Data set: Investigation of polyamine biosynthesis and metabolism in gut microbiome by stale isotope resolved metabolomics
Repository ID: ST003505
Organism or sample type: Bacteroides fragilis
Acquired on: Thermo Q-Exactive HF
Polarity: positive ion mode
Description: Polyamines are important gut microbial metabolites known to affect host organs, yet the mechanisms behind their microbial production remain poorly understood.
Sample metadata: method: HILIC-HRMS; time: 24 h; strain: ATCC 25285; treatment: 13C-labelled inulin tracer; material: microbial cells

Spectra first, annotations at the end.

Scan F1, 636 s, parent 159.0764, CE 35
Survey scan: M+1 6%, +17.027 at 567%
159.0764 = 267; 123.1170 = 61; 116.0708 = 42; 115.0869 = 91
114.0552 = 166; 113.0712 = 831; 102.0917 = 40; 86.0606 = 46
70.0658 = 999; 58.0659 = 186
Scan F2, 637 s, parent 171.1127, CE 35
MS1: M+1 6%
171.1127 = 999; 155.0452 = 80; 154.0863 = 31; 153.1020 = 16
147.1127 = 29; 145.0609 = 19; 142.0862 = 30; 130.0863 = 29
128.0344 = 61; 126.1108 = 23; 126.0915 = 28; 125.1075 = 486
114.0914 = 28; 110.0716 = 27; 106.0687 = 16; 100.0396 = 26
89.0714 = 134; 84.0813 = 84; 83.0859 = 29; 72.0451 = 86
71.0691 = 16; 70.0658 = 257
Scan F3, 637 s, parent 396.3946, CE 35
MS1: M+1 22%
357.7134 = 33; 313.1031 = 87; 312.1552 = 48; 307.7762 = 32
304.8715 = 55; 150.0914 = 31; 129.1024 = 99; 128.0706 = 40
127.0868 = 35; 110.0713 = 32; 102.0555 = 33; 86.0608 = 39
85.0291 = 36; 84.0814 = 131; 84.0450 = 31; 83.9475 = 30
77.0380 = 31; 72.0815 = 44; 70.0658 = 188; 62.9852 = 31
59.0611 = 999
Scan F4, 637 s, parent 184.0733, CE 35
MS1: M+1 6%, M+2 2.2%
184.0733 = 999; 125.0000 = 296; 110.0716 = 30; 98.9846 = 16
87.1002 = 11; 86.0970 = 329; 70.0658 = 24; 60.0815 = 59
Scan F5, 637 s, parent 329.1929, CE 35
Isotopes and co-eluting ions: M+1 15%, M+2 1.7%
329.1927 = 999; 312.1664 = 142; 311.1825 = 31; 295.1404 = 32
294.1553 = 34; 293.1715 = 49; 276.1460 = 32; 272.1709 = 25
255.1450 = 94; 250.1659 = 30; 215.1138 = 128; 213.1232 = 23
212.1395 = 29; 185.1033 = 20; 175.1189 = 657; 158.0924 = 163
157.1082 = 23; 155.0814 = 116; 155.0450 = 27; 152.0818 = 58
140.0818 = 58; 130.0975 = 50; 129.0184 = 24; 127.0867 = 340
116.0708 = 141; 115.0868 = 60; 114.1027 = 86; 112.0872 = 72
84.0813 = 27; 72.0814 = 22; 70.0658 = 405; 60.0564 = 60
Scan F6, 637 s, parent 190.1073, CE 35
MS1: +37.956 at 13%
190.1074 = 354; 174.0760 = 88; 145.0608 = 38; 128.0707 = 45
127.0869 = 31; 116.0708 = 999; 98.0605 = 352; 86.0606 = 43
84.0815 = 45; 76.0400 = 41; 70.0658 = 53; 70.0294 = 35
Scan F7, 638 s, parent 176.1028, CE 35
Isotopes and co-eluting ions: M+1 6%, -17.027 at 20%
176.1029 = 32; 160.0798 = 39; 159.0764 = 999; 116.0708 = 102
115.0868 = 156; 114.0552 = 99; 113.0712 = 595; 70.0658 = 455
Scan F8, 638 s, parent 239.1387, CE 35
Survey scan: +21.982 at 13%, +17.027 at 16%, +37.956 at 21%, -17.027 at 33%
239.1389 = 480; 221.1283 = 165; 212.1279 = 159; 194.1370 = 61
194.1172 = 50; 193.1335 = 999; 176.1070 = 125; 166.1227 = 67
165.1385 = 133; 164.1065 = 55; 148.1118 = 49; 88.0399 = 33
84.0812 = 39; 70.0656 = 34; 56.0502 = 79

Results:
F1 (159.0764): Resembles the [M+H]+ spectrum of N-acetylproline (CC(=O)N1CCCC1C(=O)O, m/z 158.0812); the precursor differs by +N -CH. Ion C6H11N2O3+, neutral C6H10N2O3. The link is tentative. Co-elutes with F7, which gives this ion as a fragment: possibly formed in the source.
Peak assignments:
58.0659 C3H8N+
70.0658 C4H8N+ (loss of C2H3NO3)
86.0606 C4H8NO+ (loss of C2H3NO2)
113.0712 C5H9N2O+ (loss of CH2O2)
116.0708 C5H10NO2+ (loss of HNCO)
159.0764 C6H11N2O3+ (precursor)
F2 (171.1127): The ion is C8H15N2O2+. Class: Carboxylic acids and derivatives.
Peak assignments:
70.0658 C4H8N+
72.0451 C3H6NO+ (loss of C5H9NO)
83.0859 C6H11+ (loss of C2H4N2O2)
84.0813 C5H10N+ (loss of C3H5NO2)
89.0714 C3H9N2O+ (loss of C5H6O)
100.0396 C4H6NO2+ (loss of C4H9N)
114.0914 C6H12NO+ (loss of C2H3NO)
125.1075 C7H13N2+ (loss of CH2O2)
126.0915 C7H12NO+ (loss of CH3NO)
130.0863 C6H12NO2+ (loss of C2H3N)
142.0862 C7H12NO2+ (loss of CH3N)
154.0863 C8H12NO2+ (loss of NH3)
171.1127 C8H15N2O2+ (precursor)
F3 (396.3946): The ion is C24H50N3O+. This ion alone may not settle the call.
Peak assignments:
59.0611 C2H7N2+
70.0658 C4H8N+
72.0815 C4H10N+
84.0814 C5H10N+
129.1024 C6H13N2O+
F4 (184.0733): The ion is C5H15NO4P+. Estimated probability 1.00.
Peak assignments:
60.0815 C3H10N+
70.0658 C4H8N+
86.0970 C5H12N+ (loss of H3PO4)
98.9846 H4O4P+ (loss of C5H11N)
125.0000 C2H6O4P+ (loss of C3H9N)
184.0733 C5H15NO4P+ (precursor)
F5 (329.1929): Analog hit: a known compound | CCC(C)C(N)C(=O)N1CCCC1C(=O)NC(CCCN=C(N)N)C(=O)O | [M+H]+ | delta -56.0626 | -C4H8. Formula C13H24N6O4, [M+H]+. The formula is firmer than the structure.
Peak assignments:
70.0658 C4H8N+
72.0814 C4H10N+
84.0813 C5H10N+
112.0872 C5H10N3+
114.1027 C5H12N3+
115.0868 C5H11N2O+
116.0708 C5H10NO2+
127.0867 C6H11N2O+
130.0975 C5H12N3O+
140.0818 C6H10N3O+
155.0450 C6H7N2O3+
155.0814 C7H11N2O2+
157.1082 C6H13N4O+
158.0924 C6H12N3O2+
175.1189 C6H15N4O2+
212.1395 C10H18N3O2+
255.1450 C11H19N4O3+ (loss of C2H6N2O)
311.1825 C13H23N6O3+ (loss of H2O)
312.1664 C13H22N5O4+ (loss of NH3)
329.1927 C13H25N6O4+ (precursor)
F6 (190.1073): The ion is C8H16NO4+. Class: Carboxylic acids and derivatives.
Peak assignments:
70.0658 C4H8N+
76.0400 C2H6NO2+
84.0815 C5H10N+
86.0606 C4H8NO+
98.0605 C5H8NO+ (loss of C3H8O3)
116.0708 C5H10NO2+ (loss of C3H6O2)
128.0707 C6H10NO2+ (loss of C2H6O2)
174.0760 C7H12NO4+ (loss of CH4)
190.1074 C8H16NO4+ (precursor)
F7 (176.1028): [M+H]+, C6H13N3O3, NC(=O)NCCCC(N)C(=O)O, Citrulline [level 2] Stereochemistry is not determined. Belongs to Carboxylic acids and derivatives.
Peak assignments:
70.0658 C4H8N+
113.0712 C5H9N2O+ (loss of CH5NO2)
114.0552 C5H8NO2+ (loss of CH6N2O)
115.0868 C5H11N2O+ (loss of CH3NO2)
116.0708 C5H10NO2+ (loss of CH4N2O)
159.0764 C6H11N2O3+ (loss of NH3)
176.1029 C6H14N3O3+ (precursor)
F8 (239.1387): The ion is C12H19N2O3+. Class: Carboxylic acids and derivatives.
Chance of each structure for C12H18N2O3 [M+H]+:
0.04 O=C(O)C1C2CNCC(C2)C2CCCC(=O)N21
0.04 2-amino-6-(2-formyl-5-methylpyrrol-1-yl)hexanoic acid, Cc1ccc(C=O)n1CCCCC(N)C(=O)O (in silico)
0.03 O=C(O)C1CC2(CN1)CC1(CCCC1)NC2=O
0.89 not listed
Peak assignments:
56.0502 C3H6N+
148.1118 C10H14N+ (loss of C2H5NO3)
164.1065 C10H14NO+ (loss of C2H5NO2)
165.1385 C10H17N2+ (loss of C2H2O3)
166.1227 C10H16NO+ (loss of C2H3NO2)
176.1070 C11H14NO+ (loss of CH5NO2)
193.1335 C11H17N2O+ (loss of CH2O2)
194.1172 C11H16NO2+ (loss of CH3NO)
212.1279 C11H18NO3+ (loss of HCN)
221.1283 C12H17N2O2+ (loss of H2O)
239.1389 C12H19N2O3+ (precursor)
